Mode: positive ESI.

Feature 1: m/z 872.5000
70.066 (9.44) = C4H8N+, 73.029 (24.84) = C3H5O2+, 85.029 (18.85) = C4H5O2+, 97.029 (19.52) = C5H5O2+, 124.113 (11.29) = C8H14N+, 126.128 (12.30) = C8H16N+, 161.132 (22.74) = C12H17+, 255.212 (16.25) = C19H27+, 854.494 (11.33) = C44H72NO15+ (loss of H2O), 872.501 (100.00) = C44H74NO16+ (precursor)
What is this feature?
Likely formula C44H73NO16 ([M+H]+, ion C44H74NO16+). Likely class: Steroids and steroid derivatives. Estimated probability 0.97. Eluted at 8.6 min.
Possible structures for C44H73NO16 [M+H]+ (probability): 0.09 CC1CCC2(NC1)OC1CC3C4CCC5CC(OC6OC(CO)C(OC7OC(CO)C(O)C(OC8OCC(O)C(O)C8O)C7O)C(O)C6O)CCC5(C)C4CCC3(C)C1C2C; 0.05 CC1CCC2(NC1)OC1CC3C4CCC5CC(OC6OC(CO)C(OC7OC(CO)C(O)C(O)C7OC7OCC(O)C(O)C7O)C(O)C6O)CCC5(C)C4CCC3(C)C1C2C; 0.03 CC1CCC2(NC1)OC1CC3C4CCC5CC(OC6OC(CO)C(O)C(OC7OCC(O)C(O)C7O)C6OC6OC(CO)C(O)C(O)C6O)CCC5(C)C4CCC3(C)C1C2C (in silico); 0.83 other

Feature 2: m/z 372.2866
72.081 (4.61) = C4H10N+, 86.097 (100.00) = C5H12N+, 146.118 (15.84) = C7H16NO2+, 160.134 (4.86) = C8H18NO2+, 185.165 (6.25) = C10H21N2O+, 199.181 (31.13) = C11H23N2O+, 227.176 (11.91) = C12H23N2O2+
What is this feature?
Likely formula C19H37N3O4 ([M+H]+, ion C19H38N3O4+). Estimated probability 0.99. Eluted at 8.7 min.

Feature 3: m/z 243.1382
185.096 (17.98) = C13H13O+ (loss of C3H6O), 186.104 (8.59) = C13H14O+•, 200.120 (47.49) = C14H16O+•, 201.091 (6.74) = C13H13O2+ (loss of C3H6), 211.112 (9.84) = C15H15O+ (loss of CH4O), 213.091 (14.86) = C14H13O2+ (loss of C2H6), 215.143 (24.90) = C15H19O+ (loss of CO), 225.128 (7.76) = C16H17O+ (loss of H2O), 228.115 (33.37) = C15H16O2+•, 243.138 (100.00) = C16H19O2+ (precursor)
What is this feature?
Composition C16H19O2+; not identified further. Estimated probability 1.00. Eluted at 8.8 min.

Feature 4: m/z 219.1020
105.070 (12.33) = C8H9+, 107.086 (11.78) = C8H11+, 145.101 (14.34) = C11H13+ (loss of C2H2O3), 159.117 (22.00), 172.941 (18.69), 173.096 (12.90) = C12H13O+ (loss of CH2O2), 190.953 (41.24), 201.164 (15.27), 204.078 (41.87) = C12H12O3+•, 219.101 (100.00) = C13H15O3+ (precursor)
What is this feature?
Composition C13H15O3+; not identified further. Estimated probability 0.99. Eluted at 8.8 min.

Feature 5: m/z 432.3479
84.081 (9.75) = C5H10N+, 112.076 (14.72) = C6H10NO+, 147.117 (4.77) = C11H15+, 159.117 (4.17) = C12H15+, 161.133 (21.42) = C12H17+, 255.211 (12.84) = C19H27+, 273.221 (29.10) = C19H29O+, 414.337 (100.00) = C27H44NO2+ (loss of H2O), 432.348 (38.04) = C27H46NO3+ (precursor)
Identity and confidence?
Likely formula C27H45NO3 ([M+H]+, ion C27H46NO3+). Likely class: Steroids and steroid derivatives. Estimated probability 0.98. Eluted at 9.0 min.
Possible structures for C27H45NO3 [M+H]+ (probability): 0.10 CC1CNC2(OC3CC4C5CCC6CC(O)CCC6(C)C5CCC4(C)C3C2C)C(O)C1; 0.90 other

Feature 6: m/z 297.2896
83.086 (11.05) = C6H11+, 95.086 (5.50) = C7H11+, 107.086 (10.41) = C8H11+, 109.102 (11.87) = C8H13+, 111.080 (9.72) = C7H11O+, 123.117 (5.57) = C9H15+, 149.133 (6.33) = C11H17+, 167.144 (33.86) = C11H19O+, 238.217 (100.00) = C15H28NO+ (loss of C3H9N), 297.290 (86.33) = C18H37N2O+ (precursor)
Best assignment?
Composition C18H37N2O+; not identified further. Estimated probability 1.00. Eluted at 9.0 min.

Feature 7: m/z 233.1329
91.054 (48.34) = C7H7+, 105.070 (33.81) = C8H9+, 117.070 (22.46) = C9H9+, 145.101 (8.04) = C11H13+ (loss of C7H4), 155.086 (7.87) = C12H11+ (loss of C6H6), 191.086 (20.84) = C15H11+ (loss of C3H6), 204.093 (11.77) = C16H12+•, 205.102 (16.14) = C16H13+ (loss of C2H4), 218.110 (24.69) = C17H14+•, 233.133 (100.00) = C18H17+ (precursor)
Which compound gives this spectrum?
Composition C18H17+; not identified further. Estimated probability 1.00. Eluted at 9.1 min.

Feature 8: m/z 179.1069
91.054 (18.75) = C7H7+ (loss of C4H8O2), 93.070 (14.66) = C7H9+ (loss of C4H6O2), 105.070 (22.07) = C8H9+ (loss of C3H6O2), 107.086 (32.18) = C8H11+ (loss of C3H4O2), 119.049 (11.98) = C8H7O+ (loss of C3H8O), 120.053 (23.19), 133.101 (67.53) = C10H13+ (loss of CH2O2), 137.096 (17.68) = C9H13O+ (loss of C2H2O), 161.096 (29.00) = C11H13O+ (loss of H2O), 179.107 (100.00) = C11H15O2+ (precursor)
Best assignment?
Composition C11H15O2+; not identified further. Estimated probability 1.00. Eluted at 9.1 min.

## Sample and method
Organism listed for the study: Solanum lycopersicum
MS platform: Q Exactive
Run details: method: Scherzo column, positive ESI, Q Exactive; material: soil; extract: methanol-water (1:1)
Title: Tomato Endophyte Positive Mode
Repository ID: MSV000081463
